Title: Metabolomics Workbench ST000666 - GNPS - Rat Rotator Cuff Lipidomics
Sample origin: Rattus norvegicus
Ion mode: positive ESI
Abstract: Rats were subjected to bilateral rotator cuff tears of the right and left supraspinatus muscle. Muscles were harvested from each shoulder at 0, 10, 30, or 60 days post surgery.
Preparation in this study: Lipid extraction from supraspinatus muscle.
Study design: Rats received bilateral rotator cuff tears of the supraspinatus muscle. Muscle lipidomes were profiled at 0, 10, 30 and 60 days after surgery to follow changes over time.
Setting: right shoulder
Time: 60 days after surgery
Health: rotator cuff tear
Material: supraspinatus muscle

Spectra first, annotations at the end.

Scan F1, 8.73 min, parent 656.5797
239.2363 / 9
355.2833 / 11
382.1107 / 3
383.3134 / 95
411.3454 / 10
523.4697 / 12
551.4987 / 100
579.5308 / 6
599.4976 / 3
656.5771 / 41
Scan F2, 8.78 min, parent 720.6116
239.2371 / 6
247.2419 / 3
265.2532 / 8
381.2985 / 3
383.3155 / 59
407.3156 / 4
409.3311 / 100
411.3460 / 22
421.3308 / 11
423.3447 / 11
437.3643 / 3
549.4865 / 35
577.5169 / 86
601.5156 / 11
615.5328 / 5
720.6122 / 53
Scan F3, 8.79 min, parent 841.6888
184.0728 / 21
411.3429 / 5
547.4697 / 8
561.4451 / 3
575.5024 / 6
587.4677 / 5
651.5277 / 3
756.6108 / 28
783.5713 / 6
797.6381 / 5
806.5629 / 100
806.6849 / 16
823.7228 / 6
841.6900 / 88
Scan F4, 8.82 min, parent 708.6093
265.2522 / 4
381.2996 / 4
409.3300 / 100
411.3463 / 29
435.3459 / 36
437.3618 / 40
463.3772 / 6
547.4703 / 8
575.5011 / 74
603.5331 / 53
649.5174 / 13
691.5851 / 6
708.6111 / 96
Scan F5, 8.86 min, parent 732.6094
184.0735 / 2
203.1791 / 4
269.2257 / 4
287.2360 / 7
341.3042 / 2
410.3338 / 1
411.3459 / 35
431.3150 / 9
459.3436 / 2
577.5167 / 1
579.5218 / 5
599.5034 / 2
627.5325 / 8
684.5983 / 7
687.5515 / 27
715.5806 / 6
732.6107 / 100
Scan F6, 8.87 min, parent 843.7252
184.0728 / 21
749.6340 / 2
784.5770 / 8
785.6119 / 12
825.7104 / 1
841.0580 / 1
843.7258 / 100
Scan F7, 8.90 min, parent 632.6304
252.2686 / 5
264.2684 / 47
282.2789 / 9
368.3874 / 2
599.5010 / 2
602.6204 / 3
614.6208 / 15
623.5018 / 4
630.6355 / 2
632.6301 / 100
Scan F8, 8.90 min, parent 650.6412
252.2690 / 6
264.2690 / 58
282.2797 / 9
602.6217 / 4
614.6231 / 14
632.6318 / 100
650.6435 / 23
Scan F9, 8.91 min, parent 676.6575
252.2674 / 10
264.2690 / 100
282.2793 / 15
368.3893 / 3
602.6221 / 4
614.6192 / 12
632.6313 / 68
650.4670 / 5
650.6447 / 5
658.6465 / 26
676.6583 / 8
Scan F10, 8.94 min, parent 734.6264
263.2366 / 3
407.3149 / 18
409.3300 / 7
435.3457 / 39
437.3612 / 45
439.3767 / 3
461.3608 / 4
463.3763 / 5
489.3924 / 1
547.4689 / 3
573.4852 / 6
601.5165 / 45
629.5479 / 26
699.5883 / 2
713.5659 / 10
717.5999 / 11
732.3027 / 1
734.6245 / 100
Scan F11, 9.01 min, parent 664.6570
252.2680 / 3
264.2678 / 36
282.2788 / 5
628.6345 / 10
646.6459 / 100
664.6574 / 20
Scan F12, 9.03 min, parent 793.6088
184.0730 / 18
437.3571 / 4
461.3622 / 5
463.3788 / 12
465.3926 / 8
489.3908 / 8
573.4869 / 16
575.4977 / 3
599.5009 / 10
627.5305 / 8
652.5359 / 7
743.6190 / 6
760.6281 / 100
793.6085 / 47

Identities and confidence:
F1 (656.5797): [M+NH4]+ of TG 36:0, C39H74O6 (rule-based lipid annotation).
Peak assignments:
  m/z 239.2363 C16H31O+
  m/z 355.2833 C21H39O4+
  m/z 383.3134 C23H43O4+
  m/z 411.3454 C25H47O4+
  m/z 523.4697 C33H63O4+
  m/z 579.5308 C37H71O4+ (C2H7NO2 lost)
  m/z 656.5771 C39H78NO6+ (precursor)
F2 (720.6116): The ion is C44H82NO6+. Class: Glycerolipids.
Peak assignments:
  m/z 239.2371 C16H31O+
  m/z 265.2532 C18H33O+
  m/z 383.3155 C23H43O4+
  m/z 409.3311 C25H45O4+
  m/z 411.3460 C25H47O4+
  m/z 421.3308 C26H45O4+
  m/z 423.3447 C26H47O4+
  m/z 549.4865 C35H65O4+
  m/z 577.5169 C37H69O4+
  m/z 601.5156 C39H69O4+
  m/z 615.5328 C40H71O4+
  m/z 720.6122 C44H82NO6+ (precursor)
F3 (841.6888): Unassigned.
F4 (708.6093): Level 3: TG 40:2 | C43H78O6 | [M+NH4]+.
Peak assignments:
  m/z 265.2522 C18H33O+
  m/z 381.2996 C23H41O4+
  m/z 409.3300 C25H45O4+
  m/z 411.3463 C25H47O4+
  m/z 435.3459 C27H47O4+
  m/z 437.3618 C27H49O4+
  m/z 463.3772 C29H51O4+
  m/z 547.4703 C35H63O4+
  m/z 575.5011 C37H67O4+
  m/z 603.5331 C39H71O4+
  m/z 691.5851 C43H79O6+ (NH3 lost)
  m/z 708.6111 C43H82NO6+ (precursor)
F5 (732.6094): Lipid: TG 42:4 (C45H78O6, [M+NH4]+).
Peak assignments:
  m/z 203.1791 C15H23+
  m/z 269.2257 C20H29+
  m/z 287.2360 C20H31O+
  m/z 341.3042 C21H41O3+
  m/z 411.3459 C25H47O4+
  m/z 431.3150 C27H43O4+
  m/z 599.5034 C39H67O4+
  m/z 627.5325 C41H71O4+
  m/z 687.5515 C43H75O6+ (C2H7N lost)
  m/z 732.6107 C45H82NO6+ (precursor)
F6 (843.7252): Lipid: SM 44:1;O2 (C49H99N2O6P, [M+H]+).
Peak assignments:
  m/z 184.0728 C5H15NO4P+
  m/z 843.7258 C49H100N2O6P+ (precursor)
F7 (632.6304): The ion is C42H82NO2+.
Peak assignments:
  m/z 252.2686 C17H34N+
  m/z 264.2684 C18H34N+
  m/z 282.2789 C18H36NO+
  m/z 368.3874 C24H50NO+
  m/z 602.6204 C41H80NO+ (CH2O lost)
  m/z 614.6208 C42H80NO+ (H2O lost)
  m/z 632.6301 C42H82NO2+ (precursor)
F8 (650.6412): [M+H]+ of Cer 18:1;O2/24:0, C42H83NO3 (rule-based lipid annotation).
Peak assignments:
  m/z 252.2690 C17H34N+
  m/z 264.2690 C18H34N+
  m/z 282.2797 C18H36NO+
  m/z 614.6231 C42H80NO+ (2 H2O lost)
  m/z 632.6318 C42H82NO2+ (H2O lost)
  m/z 650.6435 C42H84NO3+ (precursor)
F9 (676.6575): [M+H]+ of Cer 18:1;O2/26:1, C44H85NO3 (rule-based lipid annotation).
Peak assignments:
  m/z 252.2674 C17H34N+
  m/z 264.2690 C18H34N+
  m/z 282.2793 C18H36NO+
  m/z 632.6313 C42H82NO2+ (C2H4O lost)
  m/z 650.6447 C42H84NO3+ (C2H2 lost)
  m/z 658.6465 C44H84NO2+ (H2O lost)
  m/z 676.6583 C44H86NO3+ (precursor)
F10 (734.6264): Lipid: TG 42:3 (C45H80O6, [M+NH4]+).
Peak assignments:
  m/z 263.2366 C18H31O+
  m/z 407.3149 C25H43O4+
  m/z 409.3300 C25H45O4+
  m/z 435.3457 C27H47O4+
  m/z 437.3612 C27H49O4+
  m/z 439.3767 C27H51O4+
  m/z 461.3608 C29H49O4+
  m/z 463.3763 C29H51O4+
  m/z 547.4689 C35H63O4+
  m/z 573.4852 C37H65O4+
  m/z 601.5165 C39H69O4+
  m/z 629.5479 C41H73O4+
  m/z 717.5999 C45H81O6+ (NH3 lost)
  m/z 734.6245 C45H84NO6+ (precursor)
F11 (664.6570): Lipid: Cer 18:1;O2/25:0 (C43H85NO3, [M+H]+).
Peak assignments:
  m/z 264.2678 C18H34N+
  m/z 282.2788 C18H36NO+
  m/z 646.6459 C43H84NO2+ (H2O lost)
  m/z 664.6574 C43H86NO3+ (precursor)
F12 (793.6088): Not annotated.
